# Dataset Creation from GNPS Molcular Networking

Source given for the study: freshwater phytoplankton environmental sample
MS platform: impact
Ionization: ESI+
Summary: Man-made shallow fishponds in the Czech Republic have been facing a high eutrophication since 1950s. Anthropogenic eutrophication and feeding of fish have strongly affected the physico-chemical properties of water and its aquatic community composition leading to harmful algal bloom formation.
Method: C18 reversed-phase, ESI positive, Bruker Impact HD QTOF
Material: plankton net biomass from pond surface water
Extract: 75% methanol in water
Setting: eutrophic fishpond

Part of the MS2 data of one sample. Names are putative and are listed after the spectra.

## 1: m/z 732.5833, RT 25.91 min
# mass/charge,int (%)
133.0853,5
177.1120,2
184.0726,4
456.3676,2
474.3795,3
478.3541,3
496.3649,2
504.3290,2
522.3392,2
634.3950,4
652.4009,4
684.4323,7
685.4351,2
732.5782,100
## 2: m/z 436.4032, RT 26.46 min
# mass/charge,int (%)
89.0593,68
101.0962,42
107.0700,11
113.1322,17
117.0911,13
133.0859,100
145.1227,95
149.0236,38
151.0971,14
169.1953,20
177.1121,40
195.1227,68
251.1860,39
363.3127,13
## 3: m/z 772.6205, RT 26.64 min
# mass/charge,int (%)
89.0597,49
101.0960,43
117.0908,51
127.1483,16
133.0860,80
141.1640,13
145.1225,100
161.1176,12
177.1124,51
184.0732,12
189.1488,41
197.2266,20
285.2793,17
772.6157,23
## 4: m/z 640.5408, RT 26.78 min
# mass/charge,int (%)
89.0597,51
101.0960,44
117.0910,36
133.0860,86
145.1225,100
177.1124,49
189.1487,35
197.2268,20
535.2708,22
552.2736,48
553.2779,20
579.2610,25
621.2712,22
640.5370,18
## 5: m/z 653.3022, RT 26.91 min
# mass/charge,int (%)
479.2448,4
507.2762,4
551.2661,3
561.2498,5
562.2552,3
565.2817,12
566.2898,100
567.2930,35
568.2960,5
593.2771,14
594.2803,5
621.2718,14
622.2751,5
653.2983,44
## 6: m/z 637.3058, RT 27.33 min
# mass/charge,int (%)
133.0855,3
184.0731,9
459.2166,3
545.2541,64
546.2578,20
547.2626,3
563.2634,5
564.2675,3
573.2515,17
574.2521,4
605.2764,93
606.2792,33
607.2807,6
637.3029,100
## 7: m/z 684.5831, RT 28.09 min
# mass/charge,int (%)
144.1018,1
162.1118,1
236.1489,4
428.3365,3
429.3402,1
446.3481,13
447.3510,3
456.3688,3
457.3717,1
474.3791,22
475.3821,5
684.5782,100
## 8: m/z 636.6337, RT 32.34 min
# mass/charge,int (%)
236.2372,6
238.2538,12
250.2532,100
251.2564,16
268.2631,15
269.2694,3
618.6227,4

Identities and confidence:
1 (732.5833): Not annotated.
2 (436.4032): C24H54NO5+; most likely C24H50O5 as [M+NH4]+. No structure assigned. Likely class: Organooxygen compounds.
Possible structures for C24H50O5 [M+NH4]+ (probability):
- 1-[2-[2-[2-(2-butoxyethoxy)ethoxy]ethoxy]ethoxy]dodecane, CCCCCCCCCCCCOCCOCCOCCOCCOCCCC 0.30
- CCCCCCCCCCCCOCCOCCOCCOCCOCC(C)C (in silico) 0.03
- other 0.67
3 (772.6205): C40H86NO12+; most likely C40H82O12 as [M+NH4]+. No structure assigned. Likely class: Organooxygen compounds.
Possible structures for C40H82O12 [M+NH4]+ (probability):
- CCCCCCCCCCCCCCOCCOCCOCCOCCOCCOCCOCCOCCOCCOCCOCCOCCCC (in silico) 0.17
- other 0.83
4 (640.5408): C34H74NO9+; most likely C34H70O9 as [M+NH4]+. No structure assigned.
Possible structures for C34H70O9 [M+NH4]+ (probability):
- CCCCCCCCCCCCCCOCCOCCOCCOCCOCCOCCOCCOCCOCCCC (in silico) 0.17
- other 0.83
5 (653.3022): C37H41N4O7+; most likely C37H40N4O7 as [M+H]+. No structure assigned. Likely class: Tetrapyrroles and derivatives.
Possible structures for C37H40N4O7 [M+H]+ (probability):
- C=Cc1c(C)c2cc3nc(c4c5nc(cc6[nH]c(cc1[nH]2)c(C)c6CC)C(C)=C5C(=O)OC4(OC)C(=O)OC)C(CCC(=O)OC)C3C 0.15
- C=Cc1c(C)c2cc3nc(c(C(=O)C(=O)OC)c4nc(cc5[nH]c(cc1[nH]2)c(C)c5CC)C(C)=C4C(=O)OC)C(CCC(=O)OC)C3C (in silico) 0.05
- other 0.80
6 (637.3058): C37H41N4O6+; most likely C37H40N4O6 as [M+H]+. No structure assigned. Likely class: Tetrapyrroles and derivatives.
Possible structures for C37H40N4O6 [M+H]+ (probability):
- C=Cc1c(C)c2cc3[nH]c(cc4nc(c(CC(=O)OC)c5nc(cc1[nH]2)C(C)=C5C(=O)OC)C(CCC(=O)OC)C4C)c(C)c3C=C 0.33
- C=Cc1cc2cc3[nH]c(cc4nc(cc5nc(cc1[nH]2)C(C)=C5CCC(=O)OC)C(CCC(=O)OC)=C4C)c(C)c3CCC(=O)OC 0.03
- other 0.64
7 (684.5831): [M+H]+ of DGTS 30:0, C40H77NO7 (rule-based lipid annotation). Sum composition; the individual chains are not resolved.
8 (636.6337): C41H82NO3+; most likely C41H81NO3 as [M+H]+. No structure assigned. Likely class: Sphingolipids.
